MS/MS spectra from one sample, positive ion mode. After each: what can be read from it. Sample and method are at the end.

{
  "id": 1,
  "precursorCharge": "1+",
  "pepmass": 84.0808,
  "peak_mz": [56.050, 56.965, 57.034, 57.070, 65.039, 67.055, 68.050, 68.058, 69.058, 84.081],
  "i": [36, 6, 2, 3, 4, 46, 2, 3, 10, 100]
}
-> Composition C5H10N+; not identified further. May be an in-source fragment. Confidence 0.92. Eluted at 0.3 min.
Peak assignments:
  m/z 56.050 C3H6N+
  m/z 57.070 C4H9+
  m/z 67.055 C5H7+
  m/z 68.050 C4H6N+
  m/z 84.081 C5H10N+ (precursor)

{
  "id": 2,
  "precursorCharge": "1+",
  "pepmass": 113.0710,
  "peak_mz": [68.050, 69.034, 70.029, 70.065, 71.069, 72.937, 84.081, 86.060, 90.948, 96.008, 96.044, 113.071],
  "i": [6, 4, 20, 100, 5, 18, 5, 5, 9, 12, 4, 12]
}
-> Composition C5H9N2O+; not identified further. May be an in-source fragment. Confidence 0.99. Eluted at 0.3 min.
Peak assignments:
  m/z 68.050 C4H6N+
  m/z 69.034 C4H5O+
  m/z 70.029 C3H4NO+
  m/z 70.065 C4H8N+
  m/z 86.060 C4H8NO+
  m/z 96.044 C5H6NO+
  m/z 113.071 C5H9N2O+ (precursor)

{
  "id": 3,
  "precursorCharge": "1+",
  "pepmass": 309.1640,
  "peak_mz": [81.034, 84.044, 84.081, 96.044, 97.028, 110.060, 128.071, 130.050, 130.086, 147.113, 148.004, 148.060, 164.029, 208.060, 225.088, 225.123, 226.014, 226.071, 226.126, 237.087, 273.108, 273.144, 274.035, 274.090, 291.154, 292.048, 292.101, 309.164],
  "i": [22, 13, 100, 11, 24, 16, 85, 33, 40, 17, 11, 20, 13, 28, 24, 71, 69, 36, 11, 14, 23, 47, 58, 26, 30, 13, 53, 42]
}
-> C12H25N2O7+; most likely C12H24N2O7 as [M+H]+. No structure assigned. Likely class: Carboxylic acids and derivatives. Confidence 0.98. Eluted at 0.3 min.
Peak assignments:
  m/z 81.034 C5H5O+
  m/z 84.044 C4H6NO+
  m/z 84.081 C5H10N+
  m/z 96.044 C5H6NO+
  m/z 97.028 C5H5O2+
  m/z 110.060 C6H8NO+
  m/z 128.071 C6H10NO2+
  m/z 130.050 C5H8NO3+
  m/z 130.086 C6H12NO2+
  m/z 147.113 C6H15N2O2+
  m/z 148.060 C5H10NO4+
  m/z 225.088 C10H13N2O4+
  m/z 225.123 C11H17N2O3+
  m/z 273.144 C12H21N2O5+
  m/z 291.154 C12H23N2O6+
  m/z 309.164 C12H25N2O7+ (precursor)
Possible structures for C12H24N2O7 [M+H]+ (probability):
  0.37 fructosyl-lysine, NC(CCCCNCC(=O)C(O)C(O)C(O)CO)C(=O)O
  0.08 NC(CCCCNCC1(O)OCC(O)C(O)C1O)C(=O)O
  0.05 NCCCCC(NCC(=O)C(O)C(O)C(O)CO)C(=O)O
  0.05 e-Fructoselysine, NC(CCCCNCC1(O)OC(CO)C(O)C1O)C(=O)O
  0.04 NCCCCC(NCC1(O)OC(CO)C(O)C1O)C(=O)O
  0.41 something else

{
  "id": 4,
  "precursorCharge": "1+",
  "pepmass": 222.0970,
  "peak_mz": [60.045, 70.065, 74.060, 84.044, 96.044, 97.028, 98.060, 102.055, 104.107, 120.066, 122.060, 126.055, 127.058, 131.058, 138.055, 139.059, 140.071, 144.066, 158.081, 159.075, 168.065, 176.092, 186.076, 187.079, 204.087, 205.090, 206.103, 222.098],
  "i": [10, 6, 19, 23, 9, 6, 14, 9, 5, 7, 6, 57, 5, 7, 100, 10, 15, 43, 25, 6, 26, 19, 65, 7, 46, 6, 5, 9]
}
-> C8H16NO6+; most likely C8H15NO6 as [M+H]+. No structure assigned. Likely class: Organooxygen compounds. Confidence 0.99. Eluted at 0.3 min.
Peak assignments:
  m/z 60.045 C2H6NO+
  m/z 70.065 C4H8N+
  m/z 74.060 C3H8NO+
  m/z 84.044 C4H6NO+
  m/z 96.044 C5H6NO+
  m/z 97.028 C5H5O2+
  m/z 98.060 C5H8NO+
  m/z 102.055 C4H8NO2+
  m/z 104.107 C5H14NO+
  m/z 120.066 C4H10NO3+
  m/z 122.060 C7H8NO+
  m/z 126.055 C6H8NO2+
  m/z 138.055 C7H8NO2+
  m/z 140.071 C7H10NO2+
  m/z 144.066 C6H10NO3+
  m/z 158.081 C7H12NO3+
  m/z 168.065 C8H10NO3+
  m/z 176.092 C7H14NO4+
  m/z 186.076 C8H12NO4+
  m/z 204.087 C8H14NO5+
  m/z 222.098 C8H16NO6+ (precursor)
Possible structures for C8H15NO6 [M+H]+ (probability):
  0.11 N-Acetyl-D-Mannosamine, CC(=O)NC(C=O)C(O)C(O)C(O)CO
  0.10 N-acetylglucosamine, CC(=O)NC1C(O)OC(CO)C(O)C1O
  0.04 CN(C=O)C1C(O)OC(CO)C(O)C1O
  0.75 something else

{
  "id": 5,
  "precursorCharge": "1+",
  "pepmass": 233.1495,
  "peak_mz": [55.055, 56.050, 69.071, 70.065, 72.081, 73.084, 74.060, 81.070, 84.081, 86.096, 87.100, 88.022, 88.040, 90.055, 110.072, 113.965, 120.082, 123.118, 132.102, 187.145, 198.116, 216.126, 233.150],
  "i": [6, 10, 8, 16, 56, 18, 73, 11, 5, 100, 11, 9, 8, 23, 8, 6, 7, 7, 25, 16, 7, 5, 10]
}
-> Composition C10H21N2O4+; not identified further. Likely class: Carboxylic acids and derivatives. Confidence 1.00. Eluted at 1.4 min.
Peak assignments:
  m/z 55.055 C4H7+
  m/z 56.050 C3H6N+
  m/z 69.071 C5H9+
  m/z 70.065 C4H8N+
  m/z 72.081 C4H10N+
  m/z 74.060 C3H8NO+
  m/z 81.070 C6H9+
  m/z 84.081 C5H10N+
  m/z 86.096 C5H12N+
  m/z 88.040 C3H6NO2+
  m/z 90.055 C3H8NO2+
  m/z 132.102 C6H14NO2+
  m/z 187.145 C9H19N2O2+
  m/z 233.150 C10H21N2O4+ (precursor)

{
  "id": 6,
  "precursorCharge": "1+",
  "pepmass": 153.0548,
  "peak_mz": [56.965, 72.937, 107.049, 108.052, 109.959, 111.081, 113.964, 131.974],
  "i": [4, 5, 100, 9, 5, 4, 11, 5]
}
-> C8H9O3+; most likely C8H8O3 as [M+H]+. No structure assigned. Confidence 0.96. Eluted at 1.6 min.
Peak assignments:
  m/z 107.049 C7H7O+
Possible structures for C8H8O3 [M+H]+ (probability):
  0.11 3-Hydroxyphenylacetic acid, O=C(O)Cc1cccc(O)c1
  0.08 4-hydroxyphenylacetic acid, O=C(O)Cc1ccc(O)cc1
  0.03 Phenoxyacetic acid, O=C(O)COc1ccccc1
  0.03 2-Hydroxyphenylacetic acid, O=C(O)Cc1ccccc1O
  0.75 something else

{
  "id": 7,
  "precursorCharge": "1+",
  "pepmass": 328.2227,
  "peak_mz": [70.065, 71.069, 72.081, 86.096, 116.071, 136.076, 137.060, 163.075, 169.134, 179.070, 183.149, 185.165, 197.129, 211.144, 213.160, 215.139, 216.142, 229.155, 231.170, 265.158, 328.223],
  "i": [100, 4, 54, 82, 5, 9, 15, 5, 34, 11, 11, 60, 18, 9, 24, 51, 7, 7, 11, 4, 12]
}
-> C16H30N3O4+; most likely C16H29N3O4 as [M+H]+. No structure assigned. Confidence 0.99. Eluted at 2.0 min.
Peak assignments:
  m/z 70.065 C4H8N+
  m/z 72.081 C4H10N+
  m/z 86.096 C5H12N+
  m/z 116.071 C5H10NO2+
  m/z 136.076 C8H10NO+
  m/z 137.060 C8H9O2+
  m/z 163.075 C10H11O2+
  m/z 169.134 C9H17N2O+
  m/z 179.070 C10H11O3+
  m/z 183.149 C10H19N2O+
  m/z 185.165 C10H21N2O+
  m/z 197.129 C10H17N2O2+
  m/z 211.144 C11H19N2O2+
  m/z 213.160 C11H21N2O2+
  m/z 215.139 C10H19N2O3+
  m/z 229.155 C11H21N2O3+
  m/z 231.170 C11H23N2O3+
  m/z 328.223 C16H30N3O4+ (precursor)
Possible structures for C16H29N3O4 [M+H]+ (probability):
  0.08 Ile-Val-Pro, CCC(C)C(N)C(=O)NC(C(=O)N1CCCC1C(=O)O)C(C)C
  0.05 Leu-Val-Pro, CC(C)CC(N)C(=O)NC(C(=O)N1CCCC1C(=O)O)C(C)C
  0.87 something else

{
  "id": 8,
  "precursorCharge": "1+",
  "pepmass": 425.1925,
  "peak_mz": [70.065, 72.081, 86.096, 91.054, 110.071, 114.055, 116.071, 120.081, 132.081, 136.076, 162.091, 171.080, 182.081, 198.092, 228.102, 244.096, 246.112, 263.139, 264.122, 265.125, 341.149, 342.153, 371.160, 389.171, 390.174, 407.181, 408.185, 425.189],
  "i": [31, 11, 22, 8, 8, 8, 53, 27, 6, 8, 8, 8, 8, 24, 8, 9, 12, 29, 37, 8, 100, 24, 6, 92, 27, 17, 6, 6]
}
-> C20H29N2O8+; most likely C20H28N2O8 as [M+H]+. No structure assigned. Likely class: Carboxylic acids and derivatives. Confidence 0.94. Eluted at 2.0 min.
Peak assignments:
  m/z 70.065 C4H8N+
  m/z 72.081 C4H10N+
  m/z 86.096 C5H12N+
  m/z 91.054 C7H7+
  m/z 114.055 C5H8NO2+
  m/z 116.071 C5H10NO2+
  m/z 120.081 C8H10N+
  m/z 132.081 C9H10N+
  m/z 136.076 C8H10NO+
  m/z 162.091 C10H12NO+
  m/z 171.080 C12H11O+
  m/z 182.081 C9H12NO3+
  m/z 198.092 C13H12NO+
  m/z 228.102 C14H14NO2+
  m/z 244.096 C14H14NO3+
  m/z 246.112 C14H16NO3+
  m/z 263.139 C14H19N2O3+
  m/z 264.122 C14H18NO4+
  m/z 341.149 C19H21N2O4+
  m/z 371.160 C20H23N2O5+
  m/z 389.171 C20H25N2O6+
  m/z 407.181 C20H27N2O7+
  m/z 425.189 C20H29N2O8+ (precursor)
Possible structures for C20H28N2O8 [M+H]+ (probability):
  0.13 O=C(CNC(Cc1ccccc1)C(=O)N1CCCC1C(=O)O)C(O)C(O)C(O)CO (in silico)
  0.04 O=C(O)C1CCCN1C(=O)C(Cc1ccccc1)NCC1(O)OC(CO)C(O)C1O (in silico)
  0.83 something else

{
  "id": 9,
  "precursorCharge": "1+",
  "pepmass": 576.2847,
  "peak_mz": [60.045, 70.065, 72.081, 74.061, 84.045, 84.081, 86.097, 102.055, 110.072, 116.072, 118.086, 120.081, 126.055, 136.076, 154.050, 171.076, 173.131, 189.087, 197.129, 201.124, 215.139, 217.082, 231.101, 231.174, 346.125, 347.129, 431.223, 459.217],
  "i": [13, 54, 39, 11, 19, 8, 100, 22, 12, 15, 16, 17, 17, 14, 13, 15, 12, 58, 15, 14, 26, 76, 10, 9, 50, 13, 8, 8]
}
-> C24H42N5O11+; most likely C24H41N5O11 as [M+H]+. No structure assigned. Likely class: Carboxylic acids and derivatives. Confidence 0.97. Eluted at 2.1 min.
Peak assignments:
  m/z 60.045 C2H6NO+
  m/z 70.065 C4H8N+
  m/z 72.081 C4H10N+
  m/z 74.061 C3H8NO+
  m/z 84.045 C4H6NO+
  m/z 84.081 C5H10N+
  m/z 86.097 C5H12N+
  m/z 102.055 C4H8NO2+
  m/z 118.086 C5H12NO2+
  m/z 120.081 C8H10N+
  m/z 126.055 C6H8NO2+
  m/z 136.076 C8H10NO+
  m/z 154.050 C7H8NO3+
  m/z 171.076 C7H11N2O3+
  m/z 189.087 C7H13N2O4+
  m/z 197.129 C10H17N2O2+
  m/z 201.124 C9H17N2O3+
  m/z 215.139 C10H19N2O3+
  m/z 217.082 C8H13N2O5+
  m/z 231.101 C14H15O3+
  m/z 231.174 C16H23O+
  m/z 346.125 C13H20N3O8+
  m/z 431.223 C16H35N2O11+

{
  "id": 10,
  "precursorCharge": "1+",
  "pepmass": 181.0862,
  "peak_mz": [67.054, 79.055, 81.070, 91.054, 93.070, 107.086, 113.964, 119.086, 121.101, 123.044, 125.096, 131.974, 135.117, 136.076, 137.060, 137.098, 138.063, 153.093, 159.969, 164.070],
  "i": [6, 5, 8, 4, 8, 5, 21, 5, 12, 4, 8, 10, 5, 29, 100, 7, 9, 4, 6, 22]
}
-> C10H13O3+; most likely C10H12O3 as [M+H]+. No structure assigned. Likely class: Phenols. Confidence 0.92. Eluted at 2.2 min.
Peak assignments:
  m/z 67.054 C5H7+
  m/z 79.055 C6H7+
  m/z 81.070 C6H9+
  m/z 91.054 C7H7+
  m/z 93.070 C7H9+
  m/z 107.086 C8H11+
  m/z 119.086 C9H11+
  m/z 123.044 C7H7O2+
  m/z 125.096 C8H13O+
  m/z 137.060 C8H9O2+

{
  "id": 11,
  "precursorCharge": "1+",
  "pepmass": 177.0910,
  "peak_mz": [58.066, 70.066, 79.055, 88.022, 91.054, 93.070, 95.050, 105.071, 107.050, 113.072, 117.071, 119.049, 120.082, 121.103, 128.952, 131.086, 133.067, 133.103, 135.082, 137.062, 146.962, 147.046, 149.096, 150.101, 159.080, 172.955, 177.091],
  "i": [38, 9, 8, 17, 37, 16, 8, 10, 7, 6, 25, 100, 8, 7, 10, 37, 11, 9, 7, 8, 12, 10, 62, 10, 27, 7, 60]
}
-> Composition C11H13O2+; not identified further. Confidence 1.00. Eluted at 2.2 min.
Peak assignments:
  m/z 79.055 C6H7+
  m/z 91.054 C7H7+
  m/z 93.070 C7H9+
  m/z 95.050 C6H7O+
  m/z 105.071 C8H9+
  m/z 107.050 C7H7O+
  m/z 119.049 C8H7O+
  m/z 131.086 C10H11+
  m/z 149.096 C10H13O+
  m/z 159.080 C11H11O+
  m/z 177.091 C11H13O2+ (precursor)

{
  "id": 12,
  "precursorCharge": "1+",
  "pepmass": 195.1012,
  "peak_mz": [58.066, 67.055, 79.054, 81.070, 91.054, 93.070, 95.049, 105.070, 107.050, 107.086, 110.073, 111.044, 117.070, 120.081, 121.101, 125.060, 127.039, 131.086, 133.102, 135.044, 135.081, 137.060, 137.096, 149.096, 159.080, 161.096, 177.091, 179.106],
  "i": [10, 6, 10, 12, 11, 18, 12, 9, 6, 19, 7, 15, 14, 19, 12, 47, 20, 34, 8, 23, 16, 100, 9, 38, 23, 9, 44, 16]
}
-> The ion is best explained as C11H15O3+. Eluted at 2.2 min.
Peak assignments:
  m/z 67.055 C5H7+
  m/z 79.054 C6H7+
  m/z 81.070 C6H9+
  m/z 91.054 C7H7+
  m/z 93.070 C7H9+
  m/z 95.049 C6H7O+
  m/z 105.070 C8H9+
  m/z 107.050 C7H7O+
  m/z 107.086 C8H11+
  m/z 111.044 C6H7O2+
  m/z 117.070 C9H9+
  m/z 121.101 C9H13+
  m/z 125.060 C7H9O2+
  m/z 127.039 C6H7O3+
  m/z 131.086 C10H11+
  m/z 133.102 C10H13+
  m/z 135.044 C8H7O2+
  m/z 135.081 C9H11O+
  m/z 137.060 C8H9O2+
  m/z 137.096 C9H13O+
  m/z 149.096 C10H13O+
  m/z 159.080 C11H11O+
  m/z 177.091 C11H13O2+

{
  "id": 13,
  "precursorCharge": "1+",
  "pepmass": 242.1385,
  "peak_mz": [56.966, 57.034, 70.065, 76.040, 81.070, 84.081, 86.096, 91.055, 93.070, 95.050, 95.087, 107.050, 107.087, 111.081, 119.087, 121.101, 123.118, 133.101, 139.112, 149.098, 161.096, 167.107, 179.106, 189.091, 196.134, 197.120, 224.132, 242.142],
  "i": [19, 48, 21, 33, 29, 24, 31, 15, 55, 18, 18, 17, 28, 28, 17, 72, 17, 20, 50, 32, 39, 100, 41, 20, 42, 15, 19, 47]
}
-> Composition C12H20NO4+; not identified further. Likely class: Carboxylic acids and derivatives. Confidence 1.00. Eluted at 2.5 min.
Peak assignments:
  m/z 57.034 C3H5O+
  m/z 70.065 C4H8N+
  m/z 76.040 C2H6NO2+
  m/z 81.070 C6H9+
  m/z 84.081 C5H10N+
  m/z 86.096 C5H12N+
  m/z 91.055 C7H7+
  m/z 93.070 C7H9+
  m/z 95.050 C6H7O+
  m/z 95.087 C7H11+
  m/z 107.050 C7H7O+
  m/z 107.087 C8H11+
  m/z 111.081 C7H11O+
  m/z 121.101 C9H13+
  m/z 123.118 C9H15+
  m/z 133.101 C10H13+
  m/z 139.112 C9H15O+
  m/z 161.096 C11H13O+
  m/z 167.107 C10H15O2+
  m/z 179.106 C11H15O2+
  m/z 189.091 C12H13O2+
  m/z 196.134 C11H18NO2+

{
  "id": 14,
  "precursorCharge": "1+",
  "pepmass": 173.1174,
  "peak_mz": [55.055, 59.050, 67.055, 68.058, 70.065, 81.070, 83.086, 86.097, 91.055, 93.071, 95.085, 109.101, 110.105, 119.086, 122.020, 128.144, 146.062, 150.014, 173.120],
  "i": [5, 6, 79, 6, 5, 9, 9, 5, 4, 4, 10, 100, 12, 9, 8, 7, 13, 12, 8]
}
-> C9H17O3+; most likely C9H16O3 as [M+H]+. No structure assigned. Confidence 0.93. Eluted at 2.6 min.
Peak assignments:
  m/z 55.055 C4H7+
  m/z 59.050 C3H7O+
  m/z 67.055 C5H7+
  m/z 81.070 C6H9+
  m/z 83.086 C6H11+
  m/z 91.055 C7H7+
  m/z 93.071 C7H9+
  m/z 95.085 C7H11+
  m/z 109.101 C8H13+
  m/z 119.086 C9H11+

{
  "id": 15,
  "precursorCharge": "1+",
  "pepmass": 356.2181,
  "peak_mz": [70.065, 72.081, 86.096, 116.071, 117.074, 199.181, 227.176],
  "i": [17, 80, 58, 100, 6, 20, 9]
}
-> C17H30N3O5+; most likely C17H29N3O5 as [M+H]+. No structure assigned. Likely class: Carboxylic acids and derivatives. Confidence 0.97. Eluted at 2.7 min.
Peak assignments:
  m/z 70.065 C4H8N+
  m/z 72.081 C4H10N+
  m/z 86.096 C5H12N+
  m/z 116.071 C5H10NO2+
  m/z 199.181 C11H23N2O+
  m/z 227.176 C12H23N2O2+
Possible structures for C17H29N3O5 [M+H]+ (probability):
  0.06 CC(C)CC(NC=O)C(=O)NC(C(=O)N1CCCC1C(=O)O)C(C)C (in silico)
  0.04 CCC(C)C(NC=O)C(=O)NC(C(=O)N1CCCC1C(=O)O)C(C)C (in silico)
  0.90 something else

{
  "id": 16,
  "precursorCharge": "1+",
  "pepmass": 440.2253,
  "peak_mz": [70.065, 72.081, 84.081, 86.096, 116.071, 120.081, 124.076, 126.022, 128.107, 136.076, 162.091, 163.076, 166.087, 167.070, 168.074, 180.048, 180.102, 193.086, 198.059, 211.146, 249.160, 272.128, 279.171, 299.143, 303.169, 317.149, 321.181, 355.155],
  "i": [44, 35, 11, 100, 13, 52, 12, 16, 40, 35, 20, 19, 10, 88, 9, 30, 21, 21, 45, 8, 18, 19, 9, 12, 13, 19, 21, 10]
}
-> Composition C22H34NO8+; not identified further. Confidence 1.00. Eluted at 2.8 min.
Peak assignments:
  m/z 162.091 C10H12NO+
  m/z 163.076 C10H11O2+
  m/z 166.087 C9H12NO2+
  m/z 167.070 C9H11O3+
  m/z 180.102 C10H14NO2+
  m/z 193.086 C11H13O3+
  m/z 355.155 C21H23O5+

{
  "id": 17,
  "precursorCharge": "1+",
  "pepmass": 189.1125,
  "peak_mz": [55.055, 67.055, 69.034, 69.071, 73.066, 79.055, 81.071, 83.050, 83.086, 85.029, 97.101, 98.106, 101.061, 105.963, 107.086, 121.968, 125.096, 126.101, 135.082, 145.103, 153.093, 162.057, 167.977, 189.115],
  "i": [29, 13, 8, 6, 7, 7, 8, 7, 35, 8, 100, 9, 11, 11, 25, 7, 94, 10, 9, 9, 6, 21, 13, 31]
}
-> C9H17O4+; most likely C9H16O4 as [M+H]+. No structure assigned. Likely class: Fatty Acyls. Confidence 0.95. Eluted at 2.8 min.
Peak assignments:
  m/z 55.055 C4H7+
  m/z 67.055 C5H7+
  m/z 69.034 C4H5O+
  m/z 69.071 C5H9+
  m/z 73.066 C4H9O+
  m/z 79.055 C6H7+
  m/z 81.071 C6H9+
  m/z 83.050 C5H7O+
  m/z 83.086 C6H11+
  m/z 85.029 C4H5O2+
  m/z 97.101 C7H13+
  m/z 101.061 C5H9O2+
  m/z 107.086 C8H11+
  m/z 125.096 C8H13O+
Possible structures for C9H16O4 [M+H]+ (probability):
  0.50 Azelaic acid, O=C(O)CCCCCCCC(=O)O
  0.03 3-ethylheptanedioic acid, CCC(CCCC(=O)O)CC(=O)O
  0.03 3,4-dimethylheptanedioic acid, CC(CCC(=O)O)C(C)CC(=O)O
  0.44 something else

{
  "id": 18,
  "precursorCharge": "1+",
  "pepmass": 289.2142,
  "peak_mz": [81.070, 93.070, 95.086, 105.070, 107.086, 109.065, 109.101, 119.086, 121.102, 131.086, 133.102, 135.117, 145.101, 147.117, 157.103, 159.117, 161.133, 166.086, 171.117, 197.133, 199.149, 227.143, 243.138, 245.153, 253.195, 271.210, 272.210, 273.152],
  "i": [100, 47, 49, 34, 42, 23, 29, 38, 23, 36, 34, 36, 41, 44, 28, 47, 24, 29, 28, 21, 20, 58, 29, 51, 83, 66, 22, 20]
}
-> Composition C19H29O2+; not identified further. Likely class: Steroids and steroid derivatives. Confidence 1.00. Eluted at 2.9 min.
Peak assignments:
  m/z 81.070 C6H9+
  m/z 93.070 C7H9+
  m/z 95.086 C7H11+
  m/z 105.070 C8H9+
  m/z 107.086 C8H11+
  m/z 109.065 C7H9O+
  m/z 109.101 C8H13+
  m/z 119.086 C9H11+
  m/z 121.102 C9H13+
  m/z 131.086 C10H11+
  m/z 133.102 C10H13+
  m/z 135.117 C10H15+
  m/z 145.101 C11H13+
  m/z 147.117 C11H15+
  m/z 159.117 C12H15+
  m/z 161.133 C12H17+
  m/z 171.117 C13H15+
  m/z 199.149 C15H19+
  m/z 227.143 C16H19O+
  m/z 245.153 C16H21O2+
  m/z 253.195 C19H25+
Possible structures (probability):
  0.43 Dehydroepiandrosterone, CC12CCC3C(CC=C4CC(O)CCC43C)C1CCC2=O as [M+H]+
  0.11 CC12CCC3C(CCC4=CCC(O)CC43C)C1CCC2=O as [M+H]+
  0.06 beta-AET, CC12CCC(O)CC1=CC(O)C1C2CCC2(C)C(O)CCC12 as [M+H-H2O]+
  0.40 something else

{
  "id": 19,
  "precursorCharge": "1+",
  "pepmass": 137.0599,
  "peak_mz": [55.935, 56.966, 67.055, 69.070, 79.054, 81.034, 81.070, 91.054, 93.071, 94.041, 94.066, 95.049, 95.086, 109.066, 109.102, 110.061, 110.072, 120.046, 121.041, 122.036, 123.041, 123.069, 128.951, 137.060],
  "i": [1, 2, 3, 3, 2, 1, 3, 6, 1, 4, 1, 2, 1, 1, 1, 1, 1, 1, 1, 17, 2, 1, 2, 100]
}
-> Composition C8H9O2+; not identified further. Confidence 0.98. Eluted at 2.9 min.
Peak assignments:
  m/z 67.055 C5H7+
  m/z 79.054 C6H7+
  m/z 81.034 C5H5O+
  m/z 81.070 C6H9+
  m/z 91.054 C7H7+
  m/z 93.071 C7H9+
  m/z 95.049 C6H7O+
  m/z 109.066 C7H9O+
  m/z 137.060 C8H9O2+ (precursor)

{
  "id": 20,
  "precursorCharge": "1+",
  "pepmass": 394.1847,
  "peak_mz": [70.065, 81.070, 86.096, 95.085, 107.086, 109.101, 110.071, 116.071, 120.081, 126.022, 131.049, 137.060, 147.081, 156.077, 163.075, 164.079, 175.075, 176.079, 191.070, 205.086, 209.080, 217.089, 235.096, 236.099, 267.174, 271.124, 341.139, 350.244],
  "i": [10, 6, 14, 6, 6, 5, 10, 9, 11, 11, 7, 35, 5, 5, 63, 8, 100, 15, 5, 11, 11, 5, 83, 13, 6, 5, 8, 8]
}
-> C20H28NO7+; most likely C20H24O7 as [M+NH4]+. No structure assigned. Confidence 0.99. Eluted at 3.0 min.
Peak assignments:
  m/z 81.070 C6H9+
  m/z 95.085 C7H11+
  m/z 107.086 C8H11+
  m/z 109.101 C8H13+
  m/z 131.049 C9H7O+
  m/z 137.060 C8H9O2+
  m/z 147.081 C10H11O+
  m/z 163.075 C10H11O2+
  m/z 175.075 C11H11O2+
  m/z 191.070 C11H11O3+
  m/z 205.086 C12H13O3+
  m/z 209.080 C11H13O4+
  m/z 235.096 C13H15O4+
  m/z 267.174 C19H23O+
  m/z 341.139 C20H21O5+

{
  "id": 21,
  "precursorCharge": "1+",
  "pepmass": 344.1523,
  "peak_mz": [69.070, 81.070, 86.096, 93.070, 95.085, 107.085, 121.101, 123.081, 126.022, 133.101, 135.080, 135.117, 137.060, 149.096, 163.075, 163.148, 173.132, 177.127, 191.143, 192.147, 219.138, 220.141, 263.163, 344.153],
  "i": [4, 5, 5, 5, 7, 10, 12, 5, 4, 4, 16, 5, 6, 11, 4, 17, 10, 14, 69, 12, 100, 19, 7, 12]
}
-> Composition C16H26NO5S+; not identified further. Confidence 0.92. Eluted at 3.0 min.
Peak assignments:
  m/z 69.070 C5H9+
  m/z 81.070 C6H9+
  m/z 86.096 C5H12N+
  m/z 93.070 C7H9+
  m/z 95.085 C7H11+
  m/z 107.085 C8H11+
  m/z 121.101 C9H13+
  m/z 123.081 C8H11O+
  m/z 126.022 C2H8NO3S+
  m/z 133.101 C10H13+
  m/z 135.080 C9H11O+
  m/z 135.117 C10H15+
  m/z 137.060 C8H9O2+
  m/z 149.096 C10H13O+
  m/z 163.075 C10H11O2+
  m/z 163.148 C12H19+
  m/z 173.132 C13H17+
  m/z 177.127 C12H17O+
  m/z 191.143 C13H19O+
  m/z 219.138 C14H19O2+
  m/z 263.163 C16H23O3+
  m/z 344.153 C16H26NO5S+ (precursor)

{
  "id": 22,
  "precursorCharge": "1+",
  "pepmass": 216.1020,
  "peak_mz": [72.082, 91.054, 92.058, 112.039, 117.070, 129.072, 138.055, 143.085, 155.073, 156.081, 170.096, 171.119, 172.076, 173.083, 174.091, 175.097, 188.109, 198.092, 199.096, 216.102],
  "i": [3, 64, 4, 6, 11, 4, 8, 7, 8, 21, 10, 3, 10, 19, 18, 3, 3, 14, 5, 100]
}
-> Composition C13H14NO2+; not identified further. Confidence 0.99. Eluted at 3.0 min.
Peak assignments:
  m/z 91.054 C7H7+
  m/z 112.039 C5H6NO2+
  m/z 117.070 C9H9+
  m/z 138.055 C7H8NO2+
  m/z 143.085 C11H11+
  m/z 156.081 C11H10N+
  m/z 170.096 C12H12N+
  m/z 172.076 C11H10NO+
  m/z 174.091 C11H12NO+
  m/z 198.092 C13H12NO+
  m/z 216.102 C13H14NO2+ (precursor)

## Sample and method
Organism: Mus musculus
MS platform: Q-Exactive
Preparation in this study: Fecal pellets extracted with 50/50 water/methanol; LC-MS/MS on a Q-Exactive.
Medium: high-fat diet
Dose: 4 weeks
Time: collection 9
Material: feces
Setting: In chamber
Extract: 50/50 water/methanol
Genotype: LDLR knockout
Treatment: intermittent hypoxia (IHH)
Latitude and longitude as deposited: 32.84 N, 117.26 W
Cage: 10
Data set: Mouse Fecal Metabolites
